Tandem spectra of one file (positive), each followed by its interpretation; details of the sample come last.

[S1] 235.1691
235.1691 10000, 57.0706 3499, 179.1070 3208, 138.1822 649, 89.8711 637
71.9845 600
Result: C15H23O2+; most likely C15H22O2 as [M+H]+. No structure assigned. Observed at 0.2 min.
Assigned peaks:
  57.0706 C4H9+
  179.1070 C11H15O2+ (C4H8 lost)
  235.1691 C15H23O2+ (precursor)
Structure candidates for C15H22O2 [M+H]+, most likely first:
  3,5-Ditert-butyl-4-hydroxybenzaldehyde, CC(C)(C)c1cc(C=O)cc(C(C)(C)C)c1O 32%
  3,5-Di-tert-butylsalicylaldehyde, CC(C)(C)c1cc(C=O)c(O)c(C(C)(C)C)c1 6%
  something else 62%

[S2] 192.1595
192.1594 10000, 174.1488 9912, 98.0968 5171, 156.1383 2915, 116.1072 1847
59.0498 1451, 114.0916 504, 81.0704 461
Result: Putatively Triisopropanolamine (C9H21NO3, [M+H]+): CC(O)CN(CC(C)O)CC(C)O. Observed at 0.3 min.
Assigned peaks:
  59.0498 C3H7O+
  81.0704 C6H9+
  98.0968 C6H12N+ (C3H10O3 lost)
  114.0916 C6H12NO+ (C3H10O2 lost)
  116.1072 C6H14NO+ (C3H8O2 lost)
  156.1383 C9H18NO+ (2 H2O lost)
  174.1488 C9H20NO2+ (H2O lost)
  192.1594 C9H22NO3+ (precursor)

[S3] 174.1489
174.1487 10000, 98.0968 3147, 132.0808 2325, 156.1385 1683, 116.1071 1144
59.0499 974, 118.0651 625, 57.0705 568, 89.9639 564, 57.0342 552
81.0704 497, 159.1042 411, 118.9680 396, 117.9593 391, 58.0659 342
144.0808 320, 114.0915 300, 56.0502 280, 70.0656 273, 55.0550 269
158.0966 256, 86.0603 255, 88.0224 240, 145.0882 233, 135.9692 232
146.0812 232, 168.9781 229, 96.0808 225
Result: Composition C9H20NO2+; not identified further. Observed at 0.3 min.
Assigned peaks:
  55.0550 C4H7+
  56.0502 C3H6N+
  57.0342 C3H5O+
  57.0705 C4H9+
  58.0659 C3H8N+
  59.0499 C3H7O+
  70.0656 C4H8N+
  81.0704 C6H9+ (C3H11NO2 lost)
  86.0603 C4H8NO+ (C5H12O lost)
  96.0808 C6H10N+ (C3H10O2 lost)
  98.0968 C6H12N+ (C3H8O2 lost)
  114.0915 C6H12NO+ (C3H8O lost)
  116.1071 C6H14NO+ (C3H6O lost)
  156.1385 C9H18NO+ (H2O lost)
  174.1487 C9H20NO2+ (precursor)
Structure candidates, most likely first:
  Triisopropanolamine, CC(O)CN(CC(C)O)CC(C)O as [M+H-H2O]+ 30%
  1-(2,5-dimethylmorpholin-4-yl)propan-2-ol, CC(O)CN1CC(C)OCC1C as [M+H]+ 5%
  something else 65%

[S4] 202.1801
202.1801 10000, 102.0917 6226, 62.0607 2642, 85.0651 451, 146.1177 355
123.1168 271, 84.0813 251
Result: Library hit: 4-Hydroxy-1-(2-hydroxyethyl)-2,2,6,6-tetramethylpiperidine; C11H23NO2; [M+H]+; CC1(C)CC(O)CC(C)(C)N1CCO. Observed at 0.3 min.
Assigned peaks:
  62.0607 C2H8NO+
  84.0813 C5H10N+ tetrahydropyridinium (piperidine type)
  85.0651 C5H9O+
  102.0917 C5H12NO+
  123.1168 C9H15+ (C2H9NO2 lost)
  146.1177 C7H16NO2+ (C4H8 lost)
  202.1801 C11H24NO2+ (precursor)

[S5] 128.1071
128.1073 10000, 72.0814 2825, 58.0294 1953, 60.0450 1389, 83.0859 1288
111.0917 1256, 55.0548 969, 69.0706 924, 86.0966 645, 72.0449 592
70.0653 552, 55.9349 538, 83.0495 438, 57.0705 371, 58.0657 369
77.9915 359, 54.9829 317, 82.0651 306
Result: Composition C7H14NO+; not identified further. Observed at 0.3 min.
Assigned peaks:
  55.0548 C4H7+ (C3H7NO lost)
  57.0705 C4H9+ (C3H5NO lost)
  58.0294 C2H4NO+ (C5H10 lost)
  58.0657 C3H8N+ (C4H6O lost)
  60.0450 C2H6NO+ (C5H8 lost)
  69.0706 C5H9+ (C2H5NO lost)
  70.0653 C4H8N+ (C3H6O lost)
  72.0449 C3H6NO+ (C4H8 lost)
  72.0814 C4H10N+ (C3H4O lost)
  82.0651 C5H8N+ (C2H6O lost)
  83.0495 C5H7O+ (C2H7N lost)
  83.0859 C6H11+ (CH3NO lost)
  86.0966 C5H12N+ (C2H2O lost)
  128.1073 C7H14NO+ (precursor)

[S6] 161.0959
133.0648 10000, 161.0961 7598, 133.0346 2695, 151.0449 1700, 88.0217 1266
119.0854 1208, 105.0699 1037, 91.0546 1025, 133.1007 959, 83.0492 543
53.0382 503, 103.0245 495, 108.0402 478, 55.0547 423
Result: Composition C11H13O+; not identified further. Observed at 0.3 min.
Assigned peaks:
  53.0382 C4H5+
  55.0547 C4H7+
  83.0492 C5H7O+ (C6H6 lost)
  91.0546 C7H7+ (C4H6O lost)
  105.0699 C8H9+ (C3H4O lost)
  119.0854 C9H11+ (C2H2O lost)
  133.0648 C9H9O+ (C2H4 lost)
  133.1007 C10H13+ (CO lost)
  161.0961 C11H13O+ (precursor)
Structure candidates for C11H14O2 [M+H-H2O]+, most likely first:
  3-(4-ethylphenyl)propanoic Acid, CCc1ccc(CCC(=O)O)cc1 6%
  Ethyl 3-phenylpropionate, CCOC(=O)CCc1ccccc1 6%
  something else 88%

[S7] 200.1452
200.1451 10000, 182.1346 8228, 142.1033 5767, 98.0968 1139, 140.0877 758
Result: C9H18BNO3, seen as [M+H]+. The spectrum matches Triisopropanolamine borate, CC1CN2CC(C)OB(O1)OC(C)C2 (MSI level 2). Observed at 0.4 min.

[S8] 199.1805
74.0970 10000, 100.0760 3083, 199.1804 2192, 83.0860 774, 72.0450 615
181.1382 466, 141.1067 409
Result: C11H23N2O+; most likely C11H22N2O as [M+H]+. No structure assigned. Observed at 0.4 min.
Assigned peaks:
  72.0450 C3H6NO+
  74.0970 C4H12N+
  83.0860 C6H11+
  100.0760 C5H10NO+ (C6H13N lost)
  199.1804 C11H23N2O+ (precursor)
Structure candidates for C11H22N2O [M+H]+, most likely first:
  3-cyclohexyl-1,1-diethylurea, CCN(CC)C(=O)NC1CCCCC1 20%
  something else 80%

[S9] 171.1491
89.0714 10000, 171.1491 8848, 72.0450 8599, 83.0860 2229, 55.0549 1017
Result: C9H19N2O+; most likely C9H18N2O as [M+H]+. No structure assigned. Observed at 0.7 min.
Assigned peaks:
  55.0549 C4H7+
  72.0450 C3H6NO+ (C6H13N lost)
  83.0860 C6H11+ (C3H8N2O lost)
  89.0714 C3H9N2O+ (C6H10 lost)
  171.1491 C9H19N2O+ (precursor)
Structure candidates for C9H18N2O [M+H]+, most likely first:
  3-Cyclohexyl-1,1-dimethylurea, CN(C)C(=O)NC1CCCCC1 28%
  something else 72%

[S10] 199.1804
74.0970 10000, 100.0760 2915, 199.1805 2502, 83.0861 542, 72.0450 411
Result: C11H23N2O+; most likely C11H22N2O as [M+H]+. No structure assigned. Class: Organic carbonic acids and derivatives. Observed at 1.0 min.
Assigned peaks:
  72.0450 C3H6NO+
  74.0970 C4H12N+
  83.0861 C6H11+
  100.0760 C5H10NO+ (C6H13N lost)
  199.1805 C11H23N2O+ (precursor)
Structure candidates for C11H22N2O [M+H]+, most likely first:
  3-cyclohexyl-1,1-diethylurea, CCN(CC)C(=O)NC1CCCCC1 20%
  something else 80%

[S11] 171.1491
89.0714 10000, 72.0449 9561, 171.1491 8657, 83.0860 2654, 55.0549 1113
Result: C9H19N2O+; most likely C9H18N2O as [M+H]+. No structure assigned. Observed at 1.1 min.
Assigned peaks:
  55.0549 C4H7+
  72.0449 C3H6NO+ (C6H13N lost)
  83.0860 C6H11+ (C3H8N2O lost)
  89.0714 C3H9N2O+ (C6H10 lost)
  171.1491 C9H19N2O+ (precursor)
Structure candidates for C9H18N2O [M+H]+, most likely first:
  3-Cyclohexyl-1,1-dimethylurea, CN(C)C(=O)NC1CCCCC1 28%
  something else 72%

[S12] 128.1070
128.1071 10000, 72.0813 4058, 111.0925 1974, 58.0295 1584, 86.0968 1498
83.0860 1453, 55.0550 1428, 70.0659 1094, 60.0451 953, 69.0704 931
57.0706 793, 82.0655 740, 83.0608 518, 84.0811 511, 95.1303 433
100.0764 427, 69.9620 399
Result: Composition C7H14NO+; not identified further. Observed at 1.1 min.
Assigned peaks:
  55.0550 C4H7+ (C3H7NO lost)
  57.0706 C4H9+ (C3H5NO lost)
  58.0295 C2H4NO+ (C5H10 lost)
  60.0451 C2H6NO+ (C5H8 lost)
  69.0704 C5H9+ (C2H5NO lost)
  70.0659 C4H8N+ (C3H6O lost)
  72.0813 C4H10N+ (C3H4O lost)
  82.0655 C5H8N+ (C2H6O lost)
  83.0860 C6H11+ (CH3NO lost)
  84.0811 C5H10N+ (C2H4O lost)
  86.0968 C5H12N+ (C2H2O lost)
  100.0764 C5H10NO+ (C2H4 lost)
  128.1071 C7H14NO+ (precursor)

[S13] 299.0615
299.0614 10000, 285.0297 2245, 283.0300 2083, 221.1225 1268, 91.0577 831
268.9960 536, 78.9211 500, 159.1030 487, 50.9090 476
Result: No annotation. Observed at 1.2 min.

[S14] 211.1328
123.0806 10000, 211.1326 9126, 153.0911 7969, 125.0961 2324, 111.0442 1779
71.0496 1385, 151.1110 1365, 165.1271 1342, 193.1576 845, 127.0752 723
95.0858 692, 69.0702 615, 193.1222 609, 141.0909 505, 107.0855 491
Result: Composition C12H19O3+; not identified further. Observed at 3.2 min.
Assigned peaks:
  69.0702 C5H9+
  71.0496 C4H7O+
  95.0858 C7H11+
  107.0855 C8H11+
  111.0442 C6H7O2+
  123.0806 C8H11O+ (C4H8O2 lost)
  125.0961 C8H13O+ (C4H6O2 lost)
  127.0752 C7H11O2+ (C5H8O lost)
  141.0909 C8H13O2+ (C4H6O lost)
  153.0911 C9H13O2+ (C3H6O lost)
  165.1271 C11H17O+ (CH2O2 lost)
  193.1222 C12H17O2+ (H2O lost)
  211.1326 C12H19O3+ (precursor)

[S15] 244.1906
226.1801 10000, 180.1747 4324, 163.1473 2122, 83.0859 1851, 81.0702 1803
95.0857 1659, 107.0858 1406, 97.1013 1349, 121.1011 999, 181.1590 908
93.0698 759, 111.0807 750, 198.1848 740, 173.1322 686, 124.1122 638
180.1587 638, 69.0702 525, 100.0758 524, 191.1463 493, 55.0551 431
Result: C13H26NO3+; most likely C13H25NO3 as [M+H]+. No structure assigned. Class: Fatty Acyls. Observed at 3.7 min.
Assigned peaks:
  55.0551 C4H7+
  69.0702 C5H9+
  81.0702 C6H9+
  83.0859 C6H11+
  93.0698 C7H9+
  95.0857 C7H11+
  97.1013 C7H13+
  100.0758 C5H10NO+
  107.0858 C8H11+
  111.0807 C7H11O+
  121.1011 C9H13+
  124.1122 C8H14N+
  173.1322 C13H17+ (H9NO3 lost)
  180.1747 C12H22N+ (CH2O2 + H2O lost)
  181.1590 C12H21O+ (CH5NO2 lost)
  198.1848 C12H24NO+ (CH2O2 lost)
  226.1801 C13H24NO2+ (H2O lost)
Structure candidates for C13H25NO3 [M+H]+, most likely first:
  13-amino-13-oxotridecanoic acid, NC(=O)CCCCCCCCCCCC(=O)O (in silico) 21%
  something else 79%

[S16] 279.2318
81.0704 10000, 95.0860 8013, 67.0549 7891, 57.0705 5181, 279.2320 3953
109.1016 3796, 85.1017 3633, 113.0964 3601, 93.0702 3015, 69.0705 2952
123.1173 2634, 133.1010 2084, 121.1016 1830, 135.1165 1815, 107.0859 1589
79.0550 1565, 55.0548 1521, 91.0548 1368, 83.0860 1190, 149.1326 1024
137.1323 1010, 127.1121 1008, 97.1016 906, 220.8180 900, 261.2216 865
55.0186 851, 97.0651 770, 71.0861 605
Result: Composition C18H31O2+; not identified further. Class: Fatty Acyls. Observed at 4.4 min.
Assigned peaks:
  55.0186 C3H3O+
  55.0548 C4H7+
  57.0705 C4H9+
  67.0549 C5H7+
  69.0705 C5H9+
  71.0861 C5H11+
  79.0550 C6H7+
  81.0704 C6H9+
  83.0860 C6H11+
  85.1017 C6H13+
  91.0548 C7H7+
  93.0702 C7H9+
  95.0860 C7H11+
  97.0651 C6H9O+
  97.1016 C7H13+
  107.0859 C8H11+
  109.1016 C8H13+
  113.0964 C7H13O+
  121.1016 C9H13+
  123.1173 C9H15+
  127.1121 C8H15O+
  133.1010 C10H13+
  135.1165 C10H15+
  137.1323 C10H17+
  149.1326 C11H17+
  261.2216 C18H29O+ (H2O lost)
  279.2320 C18H31O2+ (precursor)

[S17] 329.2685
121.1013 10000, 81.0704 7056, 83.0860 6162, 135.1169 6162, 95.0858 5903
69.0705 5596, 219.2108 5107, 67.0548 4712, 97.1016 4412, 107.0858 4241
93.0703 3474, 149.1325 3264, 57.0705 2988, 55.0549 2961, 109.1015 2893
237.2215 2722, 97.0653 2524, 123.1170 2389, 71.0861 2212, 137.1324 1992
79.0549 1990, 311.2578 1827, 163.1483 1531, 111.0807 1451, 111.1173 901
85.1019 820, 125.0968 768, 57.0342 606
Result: Lipid MG 16:1 (C19H36O4, [M+H]+); chains and positions are not fixed. Observed at 5.3 min.
Assigned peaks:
  55.0549 C4H7+
  57.0342 C3H5O+
  57.0705 C4H9+
  67.0548 C5H7+
  69.0705 C5H9+
  71.0861 C5H11+
  79.0549 C6H7+
  81.0704 C6H9+
  83.0860 C6H11+
  85.1019 C6H13+
  93.0703 C7H9+
  95.0858 C7H11+
  97.0653 C6H9O+
  97.1016 C7H13+
  107.0858 C8H11+
  109.1015 C8H13+
  111.0807 C7H11O+
  111.1173 C8H15+
  121.1013 C9H13+
  123.1170 C9H15+
  125.0968 C8H13O+
  135.1169 C10H15+
  137.1324 C10H17+
  149.1325 C11H17+
  163.1483 C12H19+
  219.2108 C16H27+
  237.2215 C16H29O+ (C3H8O3 lost)

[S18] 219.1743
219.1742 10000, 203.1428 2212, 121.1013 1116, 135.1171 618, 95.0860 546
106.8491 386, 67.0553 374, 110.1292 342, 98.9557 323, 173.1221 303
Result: Composition C15H23O+; not identified further. Observed at 5.4 min.
Assigned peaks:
  67.0553 C5H7+
  95.0860 C7H11+
  121.1013 C9H13+ (C6H10O lost)
  135.1171 C10H15+ (C5H8O lost)
  203.1428 C14H19O+ (CH4 lost)
  219.1742 C15H23O+ (precursor)
Structure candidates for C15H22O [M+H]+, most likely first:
  alpha-Atlantone, CC(C)=CC(=O)C=C(C)C1CC=C(C)CC1 11%
  C=C1CCCC(C)(C)C12CC=C(C=O)CC2 8%
  CC1C=CC(=O)C2(C)CCC3C(C12)C3(C)C 6%
  C=C1C2CCC(C2)C1(C)CC(=O)C=C(C)C 3%
  something else 72%

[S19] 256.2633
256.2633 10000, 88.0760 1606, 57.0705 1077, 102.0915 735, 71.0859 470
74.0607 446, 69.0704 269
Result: Putatively Palmitamide (C16H33NO, [M+H]+): C(CCCCCC)CCCCCCCCC(N)=O The spectrum does not place double bonds or branches. Observed at 6.0 min.
Assigned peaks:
  57.0705 C4H9+
  69.0704 C5H9+
  71.0859 C5H11+
  74.0607 C3H8NO+
  88.0760 C4H10NO+
  102.0915 C5H12NO+
  256.2633 C16H34NO+ (precursor)

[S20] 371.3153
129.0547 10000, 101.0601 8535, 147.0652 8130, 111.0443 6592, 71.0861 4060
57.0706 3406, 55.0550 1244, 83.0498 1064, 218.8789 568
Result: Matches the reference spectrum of Di(2-ethylhexyl) adipate. Formula C22H42O4, ion [M+H]+, structure CCCCC(CC)COC(=O)CCCCC(=O)OCC(CC)CCCC. Class: Fatty Acyls. Observed at 6.3 min.
Assigned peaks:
  55.0550 C4H7+
  57.0706 C4H9+ (piece *CCCC)
  71.0861 C5H11+
  83.0498 C5H7O+
  101.0601 C5H9O2+
  111.0443 C6H7O2+
  129.0547 C6H9O3+
  147.0652 C6H11O4+

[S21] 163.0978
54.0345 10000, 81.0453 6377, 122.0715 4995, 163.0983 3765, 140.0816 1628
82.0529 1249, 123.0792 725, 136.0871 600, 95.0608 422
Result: Composition C8H11N4+; not identified further. Observed at 6.4 min.
Assigned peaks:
  54.0345 C3H4N+
  81.0453 C4H5N2+ (C4H6N2 lost)
  95.0608 C5H7N2+ (C3H4N2 lost)
  122.0715 C6H8N3+ (C2H3N lost)
  136.0871 C7H10N3+ (HCN lost)
  163.0983 C8H11N4+ (precursor)

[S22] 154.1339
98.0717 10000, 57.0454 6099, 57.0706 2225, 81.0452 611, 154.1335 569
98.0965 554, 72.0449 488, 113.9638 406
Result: C8H16N3+; most likely C8H15N3 as [M+H]+. No structure assigned. Observed at 6.7 min.
Assigned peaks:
  57.0454 C2H5N2+ (C6H11N lost)
  57.0706 C4H9+ (C4H7N3 lost)
  81.0452 C4H5N2+ (C4H11N lost)
  98.0717 C4H8N3+ (C4H8 lost)
  98.0965 C6H12N+ (C2H4N2 lost)
  154.1335 C8H16N3+ (precursor)

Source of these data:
Organism or sample type: Synechococcus elongatus
Mass spectrometer: Q Exactive HF
Genotype: cutA knockout
Treatment: no protein control
Material: cell extract
Extract: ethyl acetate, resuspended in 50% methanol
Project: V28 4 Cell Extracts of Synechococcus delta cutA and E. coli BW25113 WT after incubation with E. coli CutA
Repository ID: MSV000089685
